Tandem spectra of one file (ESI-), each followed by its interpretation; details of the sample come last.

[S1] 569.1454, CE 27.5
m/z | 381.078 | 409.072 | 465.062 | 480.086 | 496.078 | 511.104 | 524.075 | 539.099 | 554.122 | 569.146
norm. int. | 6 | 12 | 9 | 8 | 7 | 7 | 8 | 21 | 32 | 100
assignment | C24H13O5- | C25H13O6- | - | C28H16O8-• | - | C29H19O9- | - | C30H19O10- | C31H22O10-• | C32H25O10- precursor
Call: Composition C32H25O10-; not identified further.

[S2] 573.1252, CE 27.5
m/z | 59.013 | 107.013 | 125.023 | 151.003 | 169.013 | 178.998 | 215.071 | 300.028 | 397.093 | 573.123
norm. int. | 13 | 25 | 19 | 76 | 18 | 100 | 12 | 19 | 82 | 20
assignment | - | - | - | - | C7H5O5- | - | C13H11O3- | C15H8O7-• | C21H17O8- | C27H25O14- precursor
Call: Likely formula C27H26O14 ([M-H]-, ion C27H25O14-). Class: Flavonoids.

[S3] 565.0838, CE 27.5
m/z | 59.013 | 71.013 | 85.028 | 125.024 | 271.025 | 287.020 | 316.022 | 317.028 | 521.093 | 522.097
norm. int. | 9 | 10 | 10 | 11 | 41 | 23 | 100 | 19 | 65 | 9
assignment | - | - | - | C6H5O3- | - | - | C15H8O8-• | - | C23H21O14- | -
Call: Likely formula C24H22O16 ([M-H]-, ion C24H21O16-). Class: Flavonoids.
Ranked candidates for C24H22O16 [M-H]-: O=C(O)CC(=O)OCC1OC(Oc2c(-c3ccc(O)c(O)c3)oc3c(O)c(O)cc(O)c3c2=O)C(O)C(O)C1O (in silico) 5% | O=C(O)CC(=O)OCC1OC(Oc2c(-c3ccc(O)c(O)c3)oc3cc(O)c(O)c(O)c3c2=O)C(O)C(O)C1O (in silico) 5% | none of these 90%

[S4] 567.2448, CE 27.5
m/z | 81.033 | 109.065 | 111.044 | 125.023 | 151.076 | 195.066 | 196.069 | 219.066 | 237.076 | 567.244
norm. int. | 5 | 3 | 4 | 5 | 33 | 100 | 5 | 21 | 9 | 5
assignment | - | - | - | C6H5O3- | C9H11O2- | C10H11O4- | - | C12H11O4- | C12H13O5- | C28H39O12- precursor
Call: Composition C28H39O12-; not identified further.

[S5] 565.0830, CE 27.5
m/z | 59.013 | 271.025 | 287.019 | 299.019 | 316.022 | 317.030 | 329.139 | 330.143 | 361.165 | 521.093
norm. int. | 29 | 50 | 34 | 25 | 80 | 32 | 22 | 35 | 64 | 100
assignment | - | - | - | - | C15H8O8-• | C15H9O8- | - | - | - | C23H21O14-
Call: Likely formula C24H22O16 ([M-H]-, ion C24H21O16-). Class: Flavonoids.
Ranked candidates for C24H22O16 [M-H]-: O=C(O)CC(=O)OCC1OC(Oc2c(-c3ccc(O)c(O)c3)oc3c(O)c(O)cc(O)c3c2=O)C(O)C(O)C1O (in silico) 5% | O=C(O)CC(=O)OCC1OC(Oc2c(-c3ccc(O)c(O)c3)oc3cc(O)c(O)c(O)c3c2=O)C(O)C(O)C1O (in silico) 5% | none of these 90%

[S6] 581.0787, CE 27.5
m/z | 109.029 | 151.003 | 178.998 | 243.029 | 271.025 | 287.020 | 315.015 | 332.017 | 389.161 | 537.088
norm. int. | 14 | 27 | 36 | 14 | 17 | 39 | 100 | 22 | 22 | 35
assignment | - | - | - | - | - | - | - | C15H8O9-• | - | C23H21O15-
Call: Likely formula C24H22O17 ([M-H]-, ion C24H21O17-).

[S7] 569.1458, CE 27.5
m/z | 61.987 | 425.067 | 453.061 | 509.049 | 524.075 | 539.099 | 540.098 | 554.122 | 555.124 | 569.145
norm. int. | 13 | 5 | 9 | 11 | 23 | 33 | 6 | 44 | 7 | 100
assignment | - | C25H13O7- | - | - | - | C30H19O10- | - | C31H22O10-• | - | C32H25O10- precursor
Call: Composition C32H25O10-; not identified further.

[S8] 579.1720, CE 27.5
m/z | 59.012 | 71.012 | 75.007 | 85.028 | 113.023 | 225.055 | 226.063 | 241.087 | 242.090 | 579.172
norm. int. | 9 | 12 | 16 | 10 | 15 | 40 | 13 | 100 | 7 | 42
assignment | - | - | - | - | - | C14H9O3- | C14H10O3-• | C15H13O3- | - | C27H31O14- precursor
Call: Likely formula C27H32O14 ([M-H]-, ion C27H31O14-).

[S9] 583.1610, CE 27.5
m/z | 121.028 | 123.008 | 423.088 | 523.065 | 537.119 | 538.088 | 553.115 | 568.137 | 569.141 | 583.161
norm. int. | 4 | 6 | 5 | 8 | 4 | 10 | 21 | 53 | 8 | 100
assignment | - | - | C26H15O6- | - | C31H21O9- | - | C31H21O10- | C32H24O10-• | - | C33H27O10- precursor
Call: Likely formula C33H28O10 ([M-H]-, ion C33H27O10-).

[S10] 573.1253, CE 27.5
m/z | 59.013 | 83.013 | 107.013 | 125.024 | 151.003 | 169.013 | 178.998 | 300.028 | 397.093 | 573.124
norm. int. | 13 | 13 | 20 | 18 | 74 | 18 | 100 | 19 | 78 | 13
assignment | - | - | - | C6H5O3- | - | C7H5O5- | - | C15H8O7-• | C21H17O8- | C27H25O14- precursor
Call: Likely formula C27H26O14 ([M-H]-, ion C27H25O14-). Class: Flavonoids.

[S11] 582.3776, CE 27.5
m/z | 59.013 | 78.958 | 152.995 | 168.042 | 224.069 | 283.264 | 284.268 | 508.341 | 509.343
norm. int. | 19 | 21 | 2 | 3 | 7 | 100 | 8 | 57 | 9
assignment | - | - | - | C4H11NO4P- | C7H15NO5P- | C18H35O2- | - | C25H51NO7P- | -
Call: C26H54NO7P, seen as [M+CH3COO]-: LPC 18:0.

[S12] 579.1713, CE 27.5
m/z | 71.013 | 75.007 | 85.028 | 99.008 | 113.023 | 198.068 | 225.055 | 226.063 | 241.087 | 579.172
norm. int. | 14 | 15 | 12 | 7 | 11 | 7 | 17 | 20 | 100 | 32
assignment | - | - | - | - | - | - | C14H9O3- | C14H10O3-• | C15H13O3- | C27H31O14- precursor
Call: Likely formula C27H32O14 ([M-H]-, ion C27H31O14-). Class: Stilbenes.

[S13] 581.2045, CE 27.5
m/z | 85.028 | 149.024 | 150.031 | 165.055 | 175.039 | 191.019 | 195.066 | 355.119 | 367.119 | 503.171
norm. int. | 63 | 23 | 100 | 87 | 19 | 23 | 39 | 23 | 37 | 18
assignment | - | C8H5O3- | C8H6O3-• | C9H9O3- | C10H7O3- | C6H7O7- | C10H11O4- | C20H19O6- | C21H19O6- | C29H27O8-
Call: Likely formula C31H34O11 ([M-H]-, ion C31H33O11-).
Ranked candidates for C31H34O11 [M-H]-: buddlenol A, COc1cc(C(O)C(CO)Oc2c(OC)cc(C3Oc4c(OC)cc(C=CC=O)cc4C3CO)cc2OC)ccc1O 44% | none of these 56%

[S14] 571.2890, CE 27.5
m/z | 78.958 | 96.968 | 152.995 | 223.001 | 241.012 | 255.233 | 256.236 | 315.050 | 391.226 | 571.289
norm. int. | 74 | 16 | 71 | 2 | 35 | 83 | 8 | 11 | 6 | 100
assignment | - | - | C3H6O5P- | - | C6H10O8P- | C16H31O2- | - | C9H16O10P- | C19H36O6P- | C25H48O12P- precursor
Call: [M-H]- of LPI 16:0, C25H49O12P (rule-based lipid annotation).

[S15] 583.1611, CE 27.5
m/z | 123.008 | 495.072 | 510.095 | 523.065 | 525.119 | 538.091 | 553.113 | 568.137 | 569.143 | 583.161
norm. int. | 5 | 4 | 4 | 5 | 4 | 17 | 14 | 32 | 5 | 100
assignment | - | C28H15O9- | C29H18O9-• | - | C30H21O9- | - | C31H21O10- | C32H24O10-• | - | C33H27O10- precursor
Call: Likely formula C33H28O10 ([M-H]-, ion C33H27O10-).

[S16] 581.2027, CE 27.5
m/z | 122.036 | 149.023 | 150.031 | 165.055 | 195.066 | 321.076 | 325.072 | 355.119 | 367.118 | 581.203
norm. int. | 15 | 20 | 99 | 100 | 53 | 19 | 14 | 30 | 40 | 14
assignment | - | - | - | C9H9O3- | C10H11O4- | C19H13O5- | C18H13O6- | C20H19O6- | C21H19O6- | C31H33O11- precursor
Call: Likely formula C31H34O11 ([M-H]-, ion C31H33O11-).
Ranked candidates for C31H34O11 [M-H]-: buddlenol A, COc1cc(C(O)C(CO)Oc2c(OC)cc(C3Oc4c(OC)cc(C=CC=O)cc4C3CO)cc2OC)ccc1O 44% | none of these 56%

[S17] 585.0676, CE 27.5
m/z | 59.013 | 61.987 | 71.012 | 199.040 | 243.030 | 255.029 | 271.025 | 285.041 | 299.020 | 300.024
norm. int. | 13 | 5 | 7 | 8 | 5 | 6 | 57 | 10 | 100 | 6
assignment | - | - | - | C12H7O3- | C13H7O5- | - | - | C15H9O6- | - | -
Call: Likely formula C30H18O13 ([M-H]-, ion C30H17O13-).

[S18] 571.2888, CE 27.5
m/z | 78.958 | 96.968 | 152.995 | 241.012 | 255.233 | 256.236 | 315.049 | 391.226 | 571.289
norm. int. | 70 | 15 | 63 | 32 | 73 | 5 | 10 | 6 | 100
assignment | - | - | C3H6O5P- | C6H10O8P- | C16H31O2- | - | C9H16O10P- | C19H36O6P- | C25H48O12P- precursor
Call: Fragments are those of a lysophosphatidylinositol. Mass fits LPI 16:0, C25H49O12P, as [M-H]-.

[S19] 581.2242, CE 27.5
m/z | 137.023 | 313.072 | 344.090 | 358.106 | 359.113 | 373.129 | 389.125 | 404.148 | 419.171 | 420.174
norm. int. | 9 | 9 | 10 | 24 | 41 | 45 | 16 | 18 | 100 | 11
assignment | - | C17H13O6- | C18H16O7-• | C19H18O7-• | C19H19O7- | C20H21O7- | C20H21O8- | C21H24O8-• | C22H27O8- | -
Call: Likely formula C28H38O13 ([M-H]-, ion C28H37O13-).
Ranked candidates for C28H38O13 [M-H]-: COc1cc(C2c3cc(OC)c(OC4OC(CO)C(O)C(O)C4O)c(OC)c3CC(CO)C2CO)cc(OC)c1O 10% | COc1cc(C2c3c(cc(OC)c(OC4OC(CO)C(O)C(O)C4O)c3OC)CC(CO)C2CO)cc(OC)c1O 4% | none of these 86%

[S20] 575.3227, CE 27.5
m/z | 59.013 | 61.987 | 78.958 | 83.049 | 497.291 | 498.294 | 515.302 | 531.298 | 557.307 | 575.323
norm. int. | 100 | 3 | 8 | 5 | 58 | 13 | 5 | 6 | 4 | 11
assignment | - | - | - | - | C30H41O6- | - | C30H43O7- | C30H43O8- | - | C32H47O9- precursor
Call: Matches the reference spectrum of Oleandrin. Formula C32H48O9, ion [M-H]-, structure COC1CC(OC2CCC3(C)C(CCC4C3CCC3(C)C(C5=CC(=O)OC5)C(OC(C)=O)CC43O)C2)OC(C)C1O.

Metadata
Source given for the study: Indigofera bungeana
MS platform: Q Exactive
Study: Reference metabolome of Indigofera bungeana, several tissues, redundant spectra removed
